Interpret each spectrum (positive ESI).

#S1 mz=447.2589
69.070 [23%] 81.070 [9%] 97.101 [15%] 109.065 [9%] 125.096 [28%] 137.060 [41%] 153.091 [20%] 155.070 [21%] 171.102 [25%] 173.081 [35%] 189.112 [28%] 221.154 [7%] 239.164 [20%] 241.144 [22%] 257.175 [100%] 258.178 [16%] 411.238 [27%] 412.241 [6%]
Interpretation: C22H39O9+; most likely C22H38O9 as [M+H]+. No structure assigned. tR 4.0 min.

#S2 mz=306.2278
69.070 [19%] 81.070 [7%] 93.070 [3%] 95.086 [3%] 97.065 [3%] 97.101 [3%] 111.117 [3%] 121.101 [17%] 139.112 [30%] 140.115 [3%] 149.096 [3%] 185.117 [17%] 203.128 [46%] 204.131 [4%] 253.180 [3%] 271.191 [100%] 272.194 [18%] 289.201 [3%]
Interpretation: C15H32NO5+; most likely C15H28O5 as [M+NH4]+. No structure assigned. tR 4.0 min.
Ranked candidates for C15H28O5 [M+NH4]+: neopentyl glycol sebacate, CC(C)(CO)COC(=O)CCCCCCCCC(=O)O 0.44; something else 0.56

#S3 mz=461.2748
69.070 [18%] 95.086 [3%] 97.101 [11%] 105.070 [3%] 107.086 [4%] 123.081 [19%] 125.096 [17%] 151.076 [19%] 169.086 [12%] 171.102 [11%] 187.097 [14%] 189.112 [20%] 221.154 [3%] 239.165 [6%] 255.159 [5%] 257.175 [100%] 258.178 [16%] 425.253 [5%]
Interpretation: C23H41O9+; most likely C23H40O9 as [M+H]+. No structure assigned. tR 4.1 min.

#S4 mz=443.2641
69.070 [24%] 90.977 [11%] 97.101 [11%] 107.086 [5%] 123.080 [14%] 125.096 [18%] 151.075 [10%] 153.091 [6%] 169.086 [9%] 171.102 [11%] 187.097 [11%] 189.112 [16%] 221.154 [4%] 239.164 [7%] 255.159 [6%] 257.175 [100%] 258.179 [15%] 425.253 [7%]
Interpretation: The ion is C23H39O8+. tR 4.1 min.

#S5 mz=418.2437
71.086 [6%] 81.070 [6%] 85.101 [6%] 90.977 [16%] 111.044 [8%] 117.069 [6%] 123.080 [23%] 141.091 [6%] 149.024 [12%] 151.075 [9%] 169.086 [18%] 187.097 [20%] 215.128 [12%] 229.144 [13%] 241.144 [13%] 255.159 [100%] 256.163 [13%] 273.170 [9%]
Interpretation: C20H36NO8+; most likely C20H32O8 as [M+NH4]+. No structure assigned. tR 4.1 min.

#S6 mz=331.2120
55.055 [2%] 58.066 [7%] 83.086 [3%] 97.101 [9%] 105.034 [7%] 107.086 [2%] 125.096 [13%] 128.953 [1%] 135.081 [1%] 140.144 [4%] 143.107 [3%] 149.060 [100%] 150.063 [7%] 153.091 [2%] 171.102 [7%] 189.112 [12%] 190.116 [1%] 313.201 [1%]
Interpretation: Best ion formula, uncertain: C17H31O6+. tR 4.2 min.
Ranked candidates for C17H30O6 [M+H]+: O=C(O)CCCCCCCOC(=O)CCCCCCCC(=O)O (in silico) 0.10; something else 0.90

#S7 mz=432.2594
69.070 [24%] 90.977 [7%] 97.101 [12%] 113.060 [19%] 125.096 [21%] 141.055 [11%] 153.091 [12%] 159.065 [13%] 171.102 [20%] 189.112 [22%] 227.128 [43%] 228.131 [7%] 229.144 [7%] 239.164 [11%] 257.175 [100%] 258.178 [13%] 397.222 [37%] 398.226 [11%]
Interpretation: C21H38NO8+; most likely C21H34O8 as [M+NH4]+. No structure assigned. tR 4.4 min.

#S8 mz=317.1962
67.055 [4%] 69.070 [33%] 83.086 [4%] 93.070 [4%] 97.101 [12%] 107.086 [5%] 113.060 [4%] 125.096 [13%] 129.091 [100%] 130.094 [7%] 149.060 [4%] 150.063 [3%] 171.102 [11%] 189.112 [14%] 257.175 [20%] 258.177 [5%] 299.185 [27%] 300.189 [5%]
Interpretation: C16H29O6+; most likely C16H28O6 as [M+H]+. No structure assigned. Class: Fatty Acyls. tR 4.4 min.
Ranked candidates for C16H28O6 [M+H]+: CC(=O)OCC(C)(C)COC(=O)CCCCCCCC(=O)O (in silico) 0.21; something else 0.79

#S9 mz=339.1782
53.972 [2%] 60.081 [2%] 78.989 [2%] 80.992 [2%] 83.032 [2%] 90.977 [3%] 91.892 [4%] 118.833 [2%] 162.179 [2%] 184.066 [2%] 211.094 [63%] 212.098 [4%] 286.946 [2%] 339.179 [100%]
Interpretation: C16H28NaO6+; most likely C16H28O6 as [M+Na]+. No structure assigned. Another ion of the same compound would help confirm this. tR 4.4 min.

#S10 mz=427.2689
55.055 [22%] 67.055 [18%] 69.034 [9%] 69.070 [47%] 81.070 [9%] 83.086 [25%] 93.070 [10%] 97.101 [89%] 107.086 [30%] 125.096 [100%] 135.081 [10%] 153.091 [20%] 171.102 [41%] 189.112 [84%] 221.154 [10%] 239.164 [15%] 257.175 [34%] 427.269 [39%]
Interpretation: Best ion formula, uncertain: C23H39O7+. tR 4.8 min.

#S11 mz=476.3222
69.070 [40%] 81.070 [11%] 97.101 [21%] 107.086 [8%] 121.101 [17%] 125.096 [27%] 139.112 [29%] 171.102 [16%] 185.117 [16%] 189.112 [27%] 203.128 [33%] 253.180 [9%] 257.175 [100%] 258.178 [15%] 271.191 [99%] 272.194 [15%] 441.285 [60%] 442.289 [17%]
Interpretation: C24H46NO8+; most likely C24H42O8 as [M+NH4]+. No structure assigned. Class: Fatty Acyls. tR 5.0 min.
Ranked candidates for C24H42O8 [M+NH4]+: CC(C)(COC(=O)CCCCCCCCC(=O)O)COC(=O)CCCCCCCC(=O)O (in silico) 0.17; 10-[4-(9-carboxynonanoyloxy)butoxy]-10-oxodecanoic acid, O=C(O)CCCCCCCCC(=O)OCCCCOC(=O)CCCCCCCCC(=O)O 0.04; something else 0.79

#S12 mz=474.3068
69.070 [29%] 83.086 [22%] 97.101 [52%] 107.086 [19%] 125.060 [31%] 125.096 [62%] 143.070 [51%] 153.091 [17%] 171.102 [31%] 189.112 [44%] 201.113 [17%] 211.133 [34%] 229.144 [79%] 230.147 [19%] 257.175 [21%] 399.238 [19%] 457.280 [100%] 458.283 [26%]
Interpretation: The ion is C24H44NO8+. tR 5.7 min.

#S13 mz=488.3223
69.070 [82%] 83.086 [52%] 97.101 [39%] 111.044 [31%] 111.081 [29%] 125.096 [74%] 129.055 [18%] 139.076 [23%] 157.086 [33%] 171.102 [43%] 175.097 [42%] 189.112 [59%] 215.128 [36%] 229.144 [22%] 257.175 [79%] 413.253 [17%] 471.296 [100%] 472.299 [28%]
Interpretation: C25H46NO8+; most likely C25H42O8 as [M+NH4]+. No structure assigned. tR 5.9 min.
Ranked candidates for C25H42O8 [M+NH4]+: CC1(C)COC(=O)CCCCCCCC(=O)OCC(C)(C)COC(=O)CCCCC(=O)OC1 (in silico) 0.10; something else 0.90

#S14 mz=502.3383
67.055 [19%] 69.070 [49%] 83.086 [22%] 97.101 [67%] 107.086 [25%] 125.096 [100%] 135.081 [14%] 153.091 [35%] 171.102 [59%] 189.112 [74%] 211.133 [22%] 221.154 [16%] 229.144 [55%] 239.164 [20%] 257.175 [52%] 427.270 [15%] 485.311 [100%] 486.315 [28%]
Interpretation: C26H48NO8+; most likely C26H44O8 as [M+NH4]+. No structure assigned. tR 6.2 min.

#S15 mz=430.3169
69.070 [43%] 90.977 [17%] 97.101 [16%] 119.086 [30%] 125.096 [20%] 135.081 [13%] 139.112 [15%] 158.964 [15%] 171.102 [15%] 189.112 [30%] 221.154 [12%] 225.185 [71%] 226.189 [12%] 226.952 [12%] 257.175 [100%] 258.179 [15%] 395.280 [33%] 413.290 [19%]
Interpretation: C23H44NO6+; most likely C23H40O6 as [M+NH4]+. No structure assigned. tR 6.3 min.

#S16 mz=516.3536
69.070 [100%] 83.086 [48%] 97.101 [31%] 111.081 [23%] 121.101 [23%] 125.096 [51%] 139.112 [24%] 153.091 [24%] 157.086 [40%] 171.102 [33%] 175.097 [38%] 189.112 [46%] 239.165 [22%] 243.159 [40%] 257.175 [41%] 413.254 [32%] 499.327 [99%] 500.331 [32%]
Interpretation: Best ion formula, uncertain: C27H50NO8+. tR 6.4 min.

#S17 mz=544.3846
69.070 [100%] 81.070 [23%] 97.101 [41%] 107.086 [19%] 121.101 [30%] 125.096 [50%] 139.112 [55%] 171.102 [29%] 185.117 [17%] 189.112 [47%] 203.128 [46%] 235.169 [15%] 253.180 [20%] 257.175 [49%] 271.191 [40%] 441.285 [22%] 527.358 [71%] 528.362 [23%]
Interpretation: C29H54NO8+; most likely C29H50O8 as [M+NH4]+. No structure assigned. tR 6.8 min.

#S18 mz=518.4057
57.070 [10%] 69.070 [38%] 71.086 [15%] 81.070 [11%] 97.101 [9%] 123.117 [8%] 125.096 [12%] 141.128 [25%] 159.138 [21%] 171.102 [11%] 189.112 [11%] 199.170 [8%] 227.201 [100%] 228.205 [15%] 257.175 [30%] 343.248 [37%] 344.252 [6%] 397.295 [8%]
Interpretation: C28H56NO7+; most likely C28H52O7 as [M+NH4]+. No structure assigned. Class: Fatty Acyls. tR 6.9 min.
Ranked candidates for C28H52O7 [M+NH4]+: CCCCCCCCC(=O)OCC(C)(C)COC(=O)CCCCCCCC(=O)OCC(C)(C)CO (in silico) 0.15; something else 0.85

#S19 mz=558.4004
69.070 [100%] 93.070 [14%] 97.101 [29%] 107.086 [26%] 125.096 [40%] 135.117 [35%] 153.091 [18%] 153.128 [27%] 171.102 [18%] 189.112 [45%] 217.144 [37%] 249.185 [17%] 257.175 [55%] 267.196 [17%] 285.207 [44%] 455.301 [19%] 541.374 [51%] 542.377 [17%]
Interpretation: C30H56NO8+; most likely C30H52O8 as [M+NH4]+. No structure assigned. tR 6.9 min.

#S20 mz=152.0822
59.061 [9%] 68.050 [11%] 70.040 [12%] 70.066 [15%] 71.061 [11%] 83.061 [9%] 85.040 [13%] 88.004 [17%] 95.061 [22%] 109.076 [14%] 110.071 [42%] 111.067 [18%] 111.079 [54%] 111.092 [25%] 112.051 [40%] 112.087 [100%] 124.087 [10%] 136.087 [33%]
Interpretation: The ion is C7H10N3O+. tR 7.9 min.

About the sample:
Species: Mus musculus
MS platform: Q Exactive
Study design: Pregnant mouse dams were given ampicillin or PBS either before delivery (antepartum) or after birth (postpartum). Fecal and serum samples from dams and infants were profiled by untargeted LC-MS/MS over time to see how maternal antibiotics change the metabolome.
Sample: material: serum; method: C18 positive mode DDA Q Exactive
Data set: Maternal Infant Mouse Antibiotics
